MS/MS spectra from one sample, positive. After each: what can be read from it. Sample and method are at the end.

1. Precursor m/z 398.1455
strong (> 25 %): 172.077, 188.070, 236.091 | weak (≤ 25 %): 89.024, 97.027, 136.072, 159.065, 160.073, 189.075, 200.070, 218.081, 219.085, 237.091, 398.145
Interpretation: Ion C18H24NO9+, likely [M+H]+ of C18H23NO9; structure open. tR 43 s.
Fragment ions: m/z 398.145 C18H24NO9+ (precursor); m/z 236.091 C12H14NO4+ loss of C6H10O5; m/z 218.081 C12H12NO3+ loss of C6H12O6; m/z 200.070 C12H10NO2+ loss of C6H14O7; m/z 188.070 C11H10NO2+; m/z 172.077 C11H10NO+; m/z 159.065 C7H11O4+; m/z 97.027 C5H5O2+

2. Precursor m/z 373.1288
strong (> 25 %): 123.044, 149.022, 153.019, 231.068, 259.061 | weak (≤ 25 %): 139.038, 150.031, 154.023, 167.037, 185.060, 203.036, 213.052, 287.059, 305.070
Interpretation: Ion C20H21O7+, likely [M+H]+ of C20H20O7; structure open. tR 196 s.
Ranked candidates for C20H20O7 [M+H]+: CC(C)=CCOc1cc(O)c2c(c1)OC(c1ccc(O)c(O)c1)C(O)C2=O (0.48); none of these (0.52)
Fragment ions: m/z 259.061 C14H11O5+ loss of C6H10O2; m/z 213.052 C13H9O3+ loss of C7H12O4; m/z 203.036 C11H7O4+ loss of C9H14O3; m/z 185.060 C12H9O2+ loss of C8H12O5; m/z 153.019 C7H5O4+; m/z 149.022 C8H5O3+; m/z 139.038 C7H7O3+; m/z 123.044 C7H7O2+

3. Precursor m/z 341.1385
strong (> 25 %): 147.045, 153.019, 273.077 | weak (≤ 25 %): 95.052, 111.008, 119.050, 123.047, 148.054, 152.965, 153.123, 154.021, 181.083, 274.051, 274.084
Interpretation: Ion C20H21O5+, likely [M+H]+ of C20H20O5; structure open. tR 224 s.
Ranked candidates for C20H20O5 [M+H]+: CC(C)=CCOc1cc(O)c2c(c1)OC(c1ccc(O)cc1)CC2=O (0.19); Archangelenone, CC(C)=CCOc1ccc(C2CC(=O)c3c(O)cc(O)cc3O2)cc1 (0.05); none of these (0.76)
Fragment ions: m/z 273.077 C15H13O5+ loss of C5H8; m/z 153.019 C7H5O4+ loss of C13H16O; m/z 147.045 C9H7O2+ loss of C11H14O3; m/z 119.050 C8H7O+

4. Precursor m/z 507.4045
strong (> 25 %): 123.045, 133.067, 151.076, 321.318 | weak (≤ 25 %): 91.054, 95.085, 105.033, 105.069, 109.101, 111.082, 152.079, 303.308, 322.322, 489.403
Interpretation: Ion C31H55O5+, likely [M+H]+ of C31H54O5; structure open. Class: Fatty Acyls. tR 301 s.
Ranked candidates for C31H54O5 [M+H]+: 3-(3,4-dihydroxyphenyl)propyl (3S)-3-hydroxydocosanoate, CCCCCCCCCCCCCCCCCCCC(O)CC(=O)OCCCc1ccc(O)c(O)c1 (0.49); none of these (0.51)
Fragment ions: m/z 321.318 C22H41O+ loss of C9H14O4; m/z 303.308 C22H39+; m/z 151.076 C9H11O2+; m/z 133.067 C9H9O+; m/z 123.045 C7H7O2+; m/z 111.082 C7H11O+; m/z 109.101 C8H13+; m/z 105.069 C8H9+; m/z 105.033 C7H5O+; m/z 95.085 C7H11+; m/z 91.054 C7H7+

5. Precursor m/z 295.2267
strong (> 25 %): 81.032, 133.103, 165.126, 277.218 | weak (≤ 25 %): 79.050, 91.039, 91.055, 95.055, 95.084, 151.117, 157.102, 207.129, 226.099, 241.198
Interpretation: The ion is C18H31O3+. tR 241 s.
Fragment ions: m/z 277.218 C18H29O2+ loss of H2O; m/z 241.198 C18H25+ loss of 3 H2O; m/z 165.126 C11H17O+ loss of C7H14O2; m/z 157.102 C12H13+ loss of C6H18O3; m/z 133.103 C10H13+ loss of C8H18O3; m/z 95.084 C7H11+; m/z 91.055 C7H7+; m/z 91.039 C3H7O3+; m/z 81.032 C5H5O+

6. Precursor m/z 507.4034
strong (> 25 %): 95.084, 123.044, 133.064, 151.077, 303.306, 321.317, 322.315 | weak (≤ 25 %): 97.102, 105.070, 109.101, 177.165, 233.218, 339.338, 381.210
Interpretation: Ion C31H55O5+, likely [M+H]+ of C31H54O5; structure open. tR 302 s.
Ranked candidates for C31H54O5 [M+H]+: 3-(3,4-dihydroxyphenyl)propyl (3S)-3-hydroxydocosanoate, CCCCCCCCCCCCCCCCCCCC(O)CC(=O)OCCCc1ccc(O)c(O)c1 (0.49); none of these (0.51)
Fragment ions: m/z 321.317 C22H41O+ loss of C9H14O4; m/z 303.306 C22H39+; m/z 177.165 C13H21+; m/z 151.077 C9H11O2+; m/z 133.064 C9H9O+; m/z 123.044 C7H7O2+; m/z 109.101 C8H13+; m/z 105.070 C8H9+; m/z 97.102 C7H13+; m/z 95.084 C7H11+

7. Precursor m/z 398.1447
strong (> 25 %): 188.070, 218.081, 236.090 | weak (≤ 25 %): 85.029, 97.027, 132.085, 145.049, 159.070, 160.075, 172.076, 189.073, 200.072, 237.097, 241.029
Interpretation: Ion C18H24NO9+, likely [M+H]+ of C18H23NO9; structure open. tR 41 s.
Fragment ions: m/z 237.097 C9H17O7+ loss of C9H7NO2; m/z 236.090 C12H14NO4+ loss of C6H10O5; m/z 218.081 C12H12NO3+ loss of C6H12O6; m/z 200.072 C12H10NO2+ loss of C6H14O7; m/z 188.070 C11H10NO2+; m/z 172.076 C11H10NO+; m/z 97.027 C5H5O2+

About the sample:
MS platform: Maxis II HD Bruker q-TOF
Material: [(2R,3S,4R,5S)-3,4,5-trihydroxyoxan-2-yl]methyl 3,4,5-trihydroxybenzoate
Run type: standard
Dataset: NIH NGC Natural Products 2406 Standards analyzed by untargeted LC-MS/MS in positive ionization mode - part 1
